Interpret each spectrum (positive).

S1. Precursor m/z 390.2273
91.0533 11 C7H7+
105.0689 32 C8H9+
107.0494 45 C7H7O+
119.0849 13 C9H11+
121.0650 15 C8H9O+
133.0640 100 C9H9O+
135.0789 10
145.0627 13
147.0804 38 C10H11O+
155.0695 6 C8H11O3+
163.0757 41 C10H11O2+
165.0895 7
173.0796 21
181.0869 27 C10H13O3+
207.1019 13 C12H15O3+
223.1341 10 C13H19O3+
249.1520 6
373.1911 37
Result: Composition C22H32NO5+; not identified further. RT = 573 s

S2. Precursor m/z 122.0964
51.0244 4
53.0405 8
65.0387 3 C5H5+
66.0468 3
77.0382 28 C6H5+
78.0304 4
79.0544 33 C6H7+
80.0475 2
80.0617 2
81.0701 7 C6H9+
91.0529 2
92.0496 5 C6H6N+
93.0547 4
94.0635 3
106.0646 29 C7H8N+
107.0718 17
120.0810 8
122.0953 100 precursor
Result: Likely formula C8H11N ([M+H]+, ion C8H12N+). Class: Pyridines and derivatives. RT = 576 s.
Ranked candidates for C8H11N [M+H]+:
- 2,4,6-Trimethylpyridine, Cc1cc(C)nc(C)c1, p=0.15
- 2,3,6-trimethylpyridine, Cc1ccc(C)c(C)n1, p=0.06
- 2,3,5-Trimethylpyridine, Cc1cnc(C)c(C)c1, p=0.04
- something else, p=0.75

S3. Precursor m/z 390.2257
79.0532 5 C6H7+
91.0540 11 C7H7+
103.0520 5
105.0693 34 C8H9+
107.0483 40 C7H7O+
111.0429 7
119.0837 8
121.0631 15
133.0638 100 C9H9O+
145.0647 19 C10H9O+
147.0800 35 C10H11O+
155.0679 9
163.0734 32
165.0872 9
173.0807 16 C8H13O4+
181.0853 15 C10H13O3+
331.1531 5 C19H23O5+
373.1863 22
Result: Composition C22H32NO5+; not identified further. RT = 576 s

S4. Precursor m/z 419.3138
41.0394 5
43.0559 16
57.0710 25 C4H9+
71.0860 47 C5H11+
85.1012 36 C6H13+
102.0615 7
105.0735 12
107.0489 19
119.0860 3
127.1458 14
149.0240 100 C8H5O3+
149.1327 6
201.1107 7
202.1183 28
Result: Formula C26H42O4, ion [M+H]+. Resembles Bis(3,5,5-trimethylhexyl) phthalate (CC(CCOC(=O)c1ccccc1C(=O)OCCC(C)CC(C)(C)C)CC(C)(C)C) but not peak for peak; possibly an isomer. RT = 576 s

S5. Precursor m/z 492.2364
105.0710 26 C8H9+
107.0493 40 C7H7O+
117.0689 9 C9H9+
119.0840 8
121.0663 18
133.0647 38 C9H9O+
145.0647 35 C10H9O+
147.0803 14 C10H11O+
159.0819 21
163.0761 66 C10H11O2+
177.0882 21
189.0875 14
201.0856 9
207.0972 13
221.0912 13
325.1315 17 C19H19NO4+•
457.2011 15 C29H29O5+
492.2352 100 precursor
Result: Composition C29H34NO6+; not identified further. RT = 576 s

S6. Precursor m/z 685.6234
105.0700 4 C8H9+
131.0845 2
201.1644 1
300.2227 1
341.0163 1
355.2958 3
384.3283 34 C26H42NO+
385.3230 5 C25H41N2O+
386.3413 46 C26H44NO+
401.3492 15
401.3711 4
403.3708 17 C26H47N2O+
423.3599 3
424.3705 1
650.5213 8
667.6114 100 C44H79N2O2+
668.5967 2
685.6234 27 precursor
Result: Likely formula C44H80N2O3 ([M+H]+, ion C44H81N2O3+). RT = 578 s.
Ranked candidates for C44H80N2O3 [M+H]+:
- CCCCCCCCCCCCCCCCCC(=O)NCc1cccc(CNC(=O)CCCCCCCCCCC(O)CCCCCC)c1, p=0.21
- CCCCCCCCCCCCCCCCCC(=O)NCc1cccc(CNC(=O)CCCCCCCCCCCCCCCCCO)c1 (in silico), p=0.14
- something else, p=0.65

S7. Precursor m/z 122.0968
41.0408 2
51.0247 2
53.0396 5 C4H5+
65.0398 3
66.0487 3
67.0429 2
77.0388 26 C6H5+
78.0342 2 C5H4N+
79.0550 34 C6H7+
80.0498 3 C5H6N+
81.0720 3
92.0496 3 C6H6N+
93.0572 2
94.0638 2
106.0646 29 C7H8N+
107.0721 18 C7H9N+•
120.0808 8
122.0962 100 precursor
Result: Likely formula C8H11N ([M+H]+, ion C8H12N+). Class: Pyridines and derivatives. RT = 579 s.
Ranked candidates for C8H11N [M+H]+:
- 2,4,6-Trimethylpyridine, Cc1cc(C)nc(C)c1, p=0.29
- 2,3,6-trimethylpyridine, Cc1ccc(C)c(C)n1, p=0.06
- something else, p=0.65

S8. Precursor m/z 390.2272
91.0550 12 C7H7+
93.0696 6 C7H9+
105.0698 40 C8H9+
107.0489 48 C7H7O+
119.0859 11 C9H11+
121.0638 18 C8H9O+
131.0521 8
133.0649 100 C9H9O+
135.0789 8
145.0667 14
147.0802 42 C10H11O+
155.0735 8
163.0739 35
165.0903 10 C10H13O2+
173.0798 23 C8H13O4+
181.0861 22 C10H13O3+
207.1015 6 C12H15O3+
373.1844 26
Result: Composition C22H32NO5+; not identified further. RT = 580 s

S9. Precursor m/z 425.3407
69.0701 3 C5H9+
81.0706 5 C6H9+
83.0859 25 C6H11+
95.0860 4 C7H11+
97.1014 4 C7H13+
139.1461 3
143.0848 2 C11H11+
161.0945 4
163.1433 3
173.0935 4
201.1615 3
269.1915 9 C19H25O+
286.1961 9
287.1946 5
301.2533 4 C21H33O+
407.3301 3 C29H43O+
407.3615 6
425.3394 100 precursor
Result: Composition C29H45O2+; not identified further. RT = 585 s

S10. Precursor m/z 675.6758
69.0712 1
81.0708 2
83.0856 2
95.0852 2
97.1015 2
109.1015 1
111.1163 2
121.1008 1
135.1149 3
149.1315 2
163.1473 1
240.2337 1
268.2638 1
282.2791 1
303.3052 10 C22H39+
321.3147 20 C22H41O+
338.3404 100 C22H44NO+
339.3411 1
Result: Composition C44H87N2O2+; not identified further. RT = 585 s

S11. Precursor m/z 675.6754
81.0701 2
83.0858 3
95.0848 2
97.1012 3
109.1012 2
111.1164 2
121.1007 2
135.1166 3
149.1326 3
163.1468 2
240.2316 2
254.2455 2
268.2617 2
303.3045 14 C22H39+
312.3255 5 C20H42NO+
321.3147 24 C22H41O+
338.3401 100 C22H44NO+
675.6699 4 precursor
Result: Composition C44H87N2O2+; not identified further. RT = 589 s

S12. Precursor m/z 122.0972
41.0414 4
51.0261 2
53.0397 5 C4H5+
65.0398 3
66.0471 3
77.0391 27 C6H5+
78.0357 6
79.0552 38 C6H7+
80.0493 2 C5H6N+
81.0567 2
81.0707 5 C6H9+
89.0392 2
91.0409 2
92.0507 3
106.0648 28 C7H8N+
107.0738 15 C7H9N+•
120.0808 10
122.0963 100 precursor
Result: Likely formula C8H11N ([M+H]+, ion C8H12N+). RT = 593 s.
Ranked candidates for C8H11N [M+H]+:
- 2,4,6-Trimethylpyridine, Cc1cc(C)nc(C)c1, p=0.15
- 2,3,6-trimethylpyridine, Cc1ccc(C)c(C)n1, p=0.06
- 2,3,5-Trimethylpyridine, Cc1cnc(C)c(C)c1, p=0.04
- something else, p=0.75

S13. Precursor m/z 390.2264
91.0561 8
105.0708 25 C8H9+
107.0494 39 C7H7O+
111.0436 6 C6H7O2+
119.0872 5
121.0649 14 C8H9O+
131.0508 6
133.0655 100 C9H9O+
135.0819 8
145.0655 17 C10H9O+
147.0806 31 C10H11O+
155.0698 9 C8H11O3+
159.0785 9
163.0761 40 C10H11O2+
173.0806 18 C8H13O4+
181.0859 26 C10H13O3+
313.1414 8 C19H21O4+
373.1859 33
Result: Composition C22H32NO5+; not identified further. RT = 593 s

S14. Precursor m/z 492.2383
91.0548 11 C7H7+
105.0698 18 C8H9+
107.0493 20 C7H7O+
121.0650 12 C8H9O+
133.0659 40 C9H9O+
145.0670 31
147.0780 10
159.0806 14 C11H11O+
163.0755 51 C10H11O2+
171.0825 13
177.0874 8
189.0907 17 C12H13O2+
207.0993 15
325.1457 14
339.1574 9 C21H23O4+
363.1766 20 C27H23O+
457.1945 12
492.2397 100 precursor
Result: Composition C29H34NO6+; not identified further. RT = 593 s

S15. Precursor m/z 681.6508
100.1128 5 C6H14N+
364.3578 10 C24H46NO+
381.3842 39 C24H49N2O+
627.6322 2
645.6296 100 C42H81N2O2+
646.6324 1
663.5768 2
663.6400 28 C42H83N2O3+
681.6471 44 precursor
Result: Likely formula C42H84N2O4 ([M+H]+, ion C42H85N2O4+). Class: Fatty Acyls. RT = 593 s.
Ranked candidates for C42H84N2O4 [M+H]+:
- CCCCCCC(O)CCCCCCCCCCC(=O)NCCCCCCNC(=O)CCCCCCCCCCC(O)CCCCCC, p=0.30
- CCCCCCCCC(O)CCCCCCCCC(=O)NCCCCCCNC(=O)CCCCCCCCC(O)CCCCCCCC, p=0.05
- something else, p=0.65

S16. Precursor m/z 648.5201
71.0864 4 C5H11+
80.0501 6
133.1069 5
135.1163 9 C10H15+
163.1524 4
179.1463 18
203.1800 5 C15H23+
241.1965 7 C18H25+
241.2151 5 C15H29O2+
259.2059 7 C18H27O+
277.2189 13
335.2572 8 C21H35O3+
337.2760 44
463.3748 5
518.4859 5
613.4872 100 C39H65O5+
613.5219 20
631.4834 20
Result: Composition C39H70NO6+; not identified further. RT = 594 s

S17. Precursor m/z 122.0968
41.0408 3
51.0244 4
53.0412 7
65.0388 5 C5H5+
66.0483 5
77.0393 43 C6H5+
78.0346 6 C5H4N+
79.0543 49 C6H7+
80.0497 5 C5H6N+
81.0704 4 C6H9+
91.0545 2
92.0500 4 C6H6N+
94.0615 1
105.0713 2
106.0640 47
107.0723 25 C7H9N+•
120.0801 11
122.0954 100 precursor
Result: Likely formula C8H11N ([M+H]+, ion C8H12N+). Class: Pyridines and derivatives. RT = 595 s.
Ranked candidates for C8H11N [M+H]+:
- 2,4,6-Trimethylpyridine, Cc1cc(C)nc(C)c1, p=0.15
- 2,3,6-trimethylpyridine, Cc1ccc(C)c(C)n1, p=0.06
- 2,3,5-Trimethylpyridine, Cc1cnc(C)c(C)c1, p=0.04
- something else, p=0.75

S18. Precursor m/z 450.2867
75.0436 6 C3H7O2+
105.0694 14 C8H9+
107.0500 34 C7H7O+
119.0858 20 C9H11+
121.0648 11 C8H9O+
129.0669 6
133.0649 100 C9H9O+
135.0807 17 C9H11O+
147.0793 55
149.0274 13
163.0724 11
165.0899 24
181.0863 53 C10H13O3+
223.1339 5 C13H19O3+
349.1688 22
391.2050 12
405.3331 7
433.2551 29
Result: Likely formula C25H36O6 ([M+NH4]+, ion C25H40NO6+). Class: Benzene and substituted derivatives. RT = 595 s

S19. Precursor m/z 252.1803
41.0401 3
45.0381 27
55.0558 3
57.0723 11
73.0289 100 C3H5O2+
89.0583 13
101.0915 10
101.0996 2
133.0806 28
151.0968 5 C6H15O4+
207.1568 9
210.0747 3
Result: Composition C11H26NO5+; not identified further. This ion alone may not settle the call. RT = 596 s

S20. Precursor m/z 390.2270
91.0558 10
105.0705 30 C8H9+
107.0494 33 C7H7O+
109.0635 5
111.0445 5 C6H7O2+
119.0864 9 C9H11+
121.0653 12 C8H9O+
131.0510 7
133.0654 100 C9H9O+
135.0823 10
145.0670 14
147.0814 35 C10H11O+
155.0715 12 C8H11O3+
163.0753 32 C10H11O2+
165.0922 6 C10H13O2+
173.0823 18
181.0869 23 C10H13O3+
373.1883 28
Result: Composition C22H32NO5+; not identified further. RT = 596 s

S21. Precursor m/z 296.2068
41.0427 2
45.0378 35
55.0600 8
57.0708 13 C4H9+
73.0293 93 C3H5O2+
80.0532 2
89.0605 100 C4H9O2+
93.0681 2
101.0969 19 C6H13O+
109.1031 7
121.0293 6 C7H5O2+
133.0852 30 C6H13O3+
145.1228 14 C8H17O2+
149.0231 16
177.1088 3
195.1197 16
251.1806 21
251.1982 19
Result: Likely formula C13H26O6 ([M+NH4]+, ion C13H30NO6+). RT = 597 s.
Ranked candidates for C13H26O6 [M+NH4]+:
- CCCCOCCOCCOCCOCCOC=O (in silico), p=0.22
- something else, p=0.78

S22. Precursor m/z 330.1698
79.0554 10 C6H7+
91.0541 36 C7H7+
103.0545 14 C8H7+
105.0698 82
107.0490 57 C7H7O+
115.0548 20 C9H7+
117.0686 10
121.0639 36 C8H9O+
131.0473 13
131.0862 12
133.0647 100 C9H9O+
145.0632 27
147.0795 10 C10H11O+
159.0803 17 C11H11O+
163.0735 44
189.0907 23 C12H13O2+
236.0799 10
330.1698 21 precursor
Result: Tentative: 2,2`-{Methylenebis[(4,1-phenylene)oxymethylene]}bis(oxirane) (C19H20O4, [M+NH4]+), O1CC1COc1ccc(Cc2ccc(OCC3CO3)cc2)cc1, or a close isomer. RT = 597 s

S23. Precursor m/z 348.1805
57.0334 3
77.0397 8 C6H5+
91.0539 15 C7H7+
103.0514 4
105.0700 46 C8H9+
107.0504 57
115.0531 4
119.0463 4
119.0817 5
121.0658 46 C8H9O+
133.0655 100 C9H9O+
145.0631 24
147.0793 14
163.0753 48 C10H11O2+
177.0906 3
181.0880 23 C13H11N+•
207.1031 15 C12H15O3+
225.1078 7
Result: Composition C19H26NO5+; not identified further. RT = 597 s

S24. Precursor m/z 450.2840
60.0829 6
91.0549 5 C7H7+
105.0698 9 C8H9+
107.0510 27
109.0622 6
119.0898 7
121.0649 24 C8H9O+
133.0645 100 C9H9O+
135.0826 17
145.0631 9
147.0793 58
149.0194 12
163.0745 9 C10H11O2+
165.0966 16
181.0848 36 C10H13O3+
223.1330 17 C13H19O3+
391.2119 29 C22H31O6+
433.2613 8 C25H37O6+
Result: Likely formula C25H36O6 ([M+NH4]+, ion C25H40NO6+). Class: Benzene and substituted derivatives. RT = 597 s

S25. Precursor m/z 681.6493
100.1125 5 C6H14N+
364.3557 10 C24H46NO+
381.3835 36 C24H49N2O+
645.6269 100 C42H81N2O2+
663.6369 25 C42H83N2O3+
681.6478 48 precursor
Result: Composition C42H85N2O4+; not identified further. Class: Fatty Acyls. RT = 597 s

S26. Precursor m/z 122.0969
41.0442 3
51.0267 3
53.0411 4
65.0396 5 C5H5+
66.0475 2
77.0394 23 C6H5+
78.0362 5
79.0552 33 C6H7+
80.0503 3 C5H6N+
81.0710 6 C6H9+
91.0524 2
92.0506 2 C6H6N+
94.0646 1 C6H8N+
103.0568 3
106.0659 24 C7H8N+
107.0735 17 C7H9N+•
120.0817 9
122.0968 100 precursor
Result: Likely formula C8H11N ([M+H]+, ion C8H12N+). Class: Pyridines and derivatives. RT = 599 s.
Ranked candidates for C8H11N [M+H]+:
- 2,4,6-Trimethylpyridine, Cc1cc(C)nc(C)c1, p=0.15
- 2,3,6-trimethylpyridine, Cc1ccc(C)c(C)n1, p=0.06
- 2,3,5-Trimethylpyridine, Cc1cnc(C)c(C)c1, p=0.04
- something else, p=0.75

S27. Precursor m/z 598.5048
95.0818 14
135.1159 11 C10H15+
149.0199 13
299.2590 13 C18H35O3+
309.2388 24
311.2598 80 C19H35O3+
313.2742 11 C19H37O3+
327.2511 11 C19H35O4+
493.3853 26
545.4576 43 C35H61O4+
545.4697 23
545.5103 11
562.4812 23 C35H64NO4+
563.4686 100 C35H63O5+
563.5081 22
580.5328 30
581.4710 10
581.5039 15
Result: Composition C35H68NO6+; not identified further. RT = 599 s

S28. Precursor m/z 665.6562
100.1115 6 C6H14N+
131.0846 3
187.1499 2
339.2984 3
355.2951 5 C20H39N2O3+
364.3600 7 C24H46NO+
366.3793 9
381.3813 24
383.4010 25 C24H51N2O+
384.3262 21
401.3421 4
401.3738 3
626.4799 6
631.5171 2
647.6027 2
647.6455 100 C42H83N2O2+
648.6692 2
665.6537 42 precursor
Result: Likely formula C42H84N2O3 ([M+H]+, ion C42H85N2O3+). Class: Fatty Acyls. RT = 600 s.
Ranked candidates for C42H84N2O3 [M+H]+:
- CCCCCCCCCCCCCCCCCC(=O)NCCCCCCNC(=O)CCCCCCCCCCC(O)CCCCCC (in silico), p=0.16
- CCCCCCCCCCCCCCCCCC(=O)NCCCCCCNC(=O)CC(O)CCCCCCCCCCCCCCC (in silico), p=0.04
- something else, p=0.80

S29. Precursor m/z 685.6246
105.0710 3
286.2092 2
343.0160 2
355.3005 2
367.2967 3
384.3273 26 C26H42NO+
385.3126 3
386.3428 38 C26H44NO+
387.3464 2
401.3529 13 C26H45N2O+
403.3656 19
429.0826 3
667.6140 100 C44H79N2O2+
667.6559 2
667.6787 1
668.6284 1
669.6559 2
685.6270 21 precursor
Result: Likely formula C44H80N2O3 ([M+H]+, ion C44H81N2O3+). Class: Fatty Acyls. RT = 600 s.
Ranked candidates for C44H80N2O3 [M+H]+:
- CCCCCCCCCCCCCCCCCC(=O)NCc1cccc(CNC(=O)CCCCCCCCCCC(O)CCCCCC)c1, p=0.23
- CCCCCCCCCCCCCCCCCC(=O)NCc1cccc(CNC(=O)CCCCCCCCCCCCCCCCCO)c1 (in silico), p=0.03
- something else, p=0.74

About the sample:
Source given for the study: unidentified soil organisms
Mass spectrometer: TripleTOF 5600
Study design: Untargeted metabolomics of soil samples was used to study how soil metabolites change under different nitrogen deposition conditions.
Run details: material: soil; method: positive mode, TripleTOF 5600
Data set: Nitrogen deposition soil samples
